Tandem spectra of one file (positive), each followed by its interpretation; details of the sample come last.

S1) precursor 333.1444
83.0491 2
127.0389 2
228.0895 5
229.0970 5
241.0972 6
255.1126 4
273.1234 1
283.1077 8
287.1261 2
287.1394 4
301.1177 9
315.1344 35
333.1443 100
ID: Ion C17H21N2O5+, likely [M+H]+ of C17H20N2O5; structure open. Confidence 0.88. RT = 294 s.
Peak formulas, by exact mass: 333.1443 C17H21N2O5+ (precursor); 315.1344 C17H19N2O4+ (H2O lost); 301.1177 C16H17N2O4+ (CH4O lost); 287.1394 C16H19N2O3+ (CH2O2 lost); 283.1077 C16H15N2O3+ (CH6O2 lost); 273.1234 C15H17N2O3+ (C2H4O2 lost); 255.1126 C15H15N2O2+ (C2H6O3 lost); 241.0972 C14H13N2O2+ (C3H8O3 lost); 229.0970 C13H13N2O2+; 228.0895 C13H12N2O2+•; 127.0389 C6H7O3+; 83.0491 C5H7O+

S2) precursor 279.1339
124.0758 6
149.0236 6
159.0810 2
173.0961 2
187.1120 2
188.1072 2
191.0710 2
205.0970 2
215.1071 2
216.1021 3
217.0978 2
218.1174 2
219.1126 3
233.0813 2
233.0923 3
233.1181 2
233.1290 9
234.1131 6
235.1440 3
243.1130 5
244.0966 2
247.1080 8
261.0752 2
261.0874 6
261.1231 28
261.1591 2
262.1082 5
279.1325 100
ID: Ion formula C14H19N2O4+; adduct and structure open. Confidence 0.91. RT = 296 s.
Peak formulas, by exact mass: 279.1325 C14H19N2O4+ (precursor); 262.1082 C14H16NO4+ (NH3 lost); 261.1231 C14H17N2O3+ (H2O lost); 247.1080 C13H15N2O3+ (CH4O lost); 244.0966 C14H14NO3+ (H2O + NH3 lost); 243.1130 C14H15N2O2+ (2 H2O lost); 235.1440 C13H19N2O2+ (CO2 lost); 234.1131 C13H16NO3+ (CH3NO lost); 233.1290 C13H17N2O2+ (CH2O2 lost); 233.0923 C12H13N2O3+ (C2H6O lost); 233.0813 C13H13O4+ (CH6N2 lost); 219.1126 C12H15N2O2+ (C2H4O2 lost); 218.1174 C13H16NO2+ (CH3NO2 lost); 217.0978 C12H13N2O2+ (C2H6O2 lost); 216.1021 C13H14NO2+ (CH5NO2 lost); 205.0970 C11H13N2O2+ (C3H6O2 lost); 191.0710 C11H11O3+ (C3H8N2O lost); 188.1072 C12H14NO+ (C2H5NO3 lost); 187.1120 C13H15O+ (CH4N2O3 lost); 173.0961 C12H13O+; 159.0810 C11H11O+; 149.0236 C8H5O3+; 124.0758 C7H10NO+

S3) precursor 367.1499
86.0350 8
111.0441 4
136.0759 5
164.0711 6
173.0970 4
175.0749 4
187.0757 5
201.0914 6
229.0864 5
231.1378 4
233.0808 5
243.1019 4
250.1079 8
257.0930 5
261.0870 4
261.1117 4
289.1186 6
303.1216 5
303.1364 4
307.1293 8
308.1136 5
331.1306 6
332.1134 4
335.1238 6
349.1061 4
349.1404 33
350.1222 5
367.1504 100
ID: Ion C17H23N2O7+, likely [M+H]+ of C17H22N2O7; structure open. Confidence 0.84. RT = 296 s.
Peak formulas, by exact mass: 367.1504 C17H23N2O7+ (precursor); 350.1222 C17H20NO7+ (NH3 lost); 349.1404 C17H21N2O6+ (H2O lost); 335.1238 C16H19N2O6+ (CH4O lost); 332.1134 C17H18NO6+ (H2O + NH3 lost); 308.1136 C15H18NO6+ (C2H5NO lost); 307.1293 C15H19N2O5+ (C2H4O2 lost); 289.1186 C15H17N2O4+ (C2H6O3 lost); 261.1117 C15H17O4+; 261.0870 C13H13N2O4+; 257.0930 C14H13N2O3+; 250.1079 C13H16NO4+; 243.1019 C15H15O3+; 233.0808 C13H13O4+; 231.1378 C15H19O2+; 229.0864 C14H13O3+; 201.0914 C13H13O2+; 187.0757 C12H11O2+; 175.0749 C11H11O2+; 173.0970 C12H13O+; 164.0711 C9H10NO2+; 136.0759 C8H10NO+; 111.0441 C6H7O2+

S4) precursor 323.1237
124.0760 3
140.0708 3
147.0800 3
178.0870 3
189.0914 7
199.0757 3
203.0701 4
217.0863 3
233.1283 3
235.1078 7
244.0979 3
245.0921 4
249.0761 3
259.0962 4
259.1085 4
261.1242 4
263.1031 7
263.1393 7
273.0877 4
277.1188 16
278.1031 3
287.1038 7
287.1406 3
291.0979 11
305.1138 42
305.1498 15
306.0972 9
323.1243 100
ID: Ion formula C15H19N2O6+; adduct and structure open. Confidence 0.95. RT = 299 s.
Peak formulas, by exact mass: 323.1243 C15H19N2O6+ (precursor); 306.0972 C15H16NO6+ (NH3 lost); 305.1138 C15H17N2O5+ (H2O lost); 291.0979 C14H15N2O5+ (CH4O lost); 278.1031 C14H16NO5+ (CH3NO lost); 277.1188 C14H17N2O4+ (CH2O2 lost); 273.0877 C14H13N2O4+ (CH6O2 lost); 263.1031 C13H15N2O4+ (C2H4O2 lost); 261.1242 C14H17N2O3+ (CH2O3 lost); 259.1085 C14H15N2O3+ (CH2O2 + H2O lost); 249.0761 C13H13O5+ (C2H6N2O lost); 245.0921 C13H13N2O3+ (C2H6O3 lost); 235.1078 C12H15N2O3+ (C3H4O3 lost); 233.1283 C13H17N2O2+ (C2H2O4 lost); 217.0863 C13H13O3+; 203.0701 C12H11O3+; 199.0757 C13H11O2+; 189.0914 C12H13O2+; 178.0870 C10H12NO2+; 147.0800 C10H11O+; 140.0708 C7H10NO2+; 124.0760 C7H10NO+

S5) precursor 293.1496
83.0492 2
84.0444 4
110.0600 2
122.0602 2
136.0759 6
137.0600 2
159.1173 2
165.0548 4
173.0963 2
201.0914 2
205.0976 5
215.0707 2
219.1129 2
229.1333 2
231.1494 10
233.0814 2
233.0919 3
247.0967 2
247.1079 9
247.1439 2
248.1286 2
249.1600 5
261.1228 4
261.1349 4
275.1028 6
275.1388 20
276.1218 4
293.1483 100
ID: Ion formula C15H21N2O4+; adduct and structure open. Confidence 0.99. RT = 300 s.
Peak formulas, by exact mass: 293.1483 C15H21N2O4+ (precursor); 275.1388 C15H19N2O3+ (H2O lost); 261.1228 C14H17N2O3+ (CH4O lost); 249.1600 C14H21N2O2+ (CO2 lost); 248.1286 C14H18NO3+ (CH3NO lost); 247.1439 C14H19N2O2+ (CH2O2 lost); 247.1079 C13H15N2O3+ (C2H6O lost); 247.0967 C14H15O4+ (CH6N2 lost); 233.0919 C12H13N2O3+ (C3H8O lost); 233.0814 C13H13O4+ (C2H8N2 lost); 231.1494 C14H19N2O+ (CH2O3 lost); 229.1333 C14H17N2O+ (CH2O2 + H2O lost); 219.1129 C12H15N2O2+ (C3H6O2 lost); 215.0707 C13H11O3+ (C2H10N2O lost); 205.0976 C11H13N2O2+ (C4H8O2 lost); 201.0914 C13H13O2+ (C2H8N2O2 lost); 173.0963 C12H13O+; 165.0548 C9H9O3+; 159.1173 C12H15+; 137.0600 C8H9O2+; 136.0759 C8H10NO+; 122.0602 C7H8NO+; 110.0600 C6H8NO+; 84.0444 C4H6NO+; 83.0492 C5H7O+

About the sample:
Listed for the study as a whole: Synechococcus, environmental samples
Mass spectrometer: Q Exactive
Preparation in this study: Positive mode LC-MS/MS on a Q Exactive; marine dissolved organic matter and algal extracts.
Method: positive mode MS/MS, Q Exactive
Title: DOM Interlab-LCMS 2021 - lab22
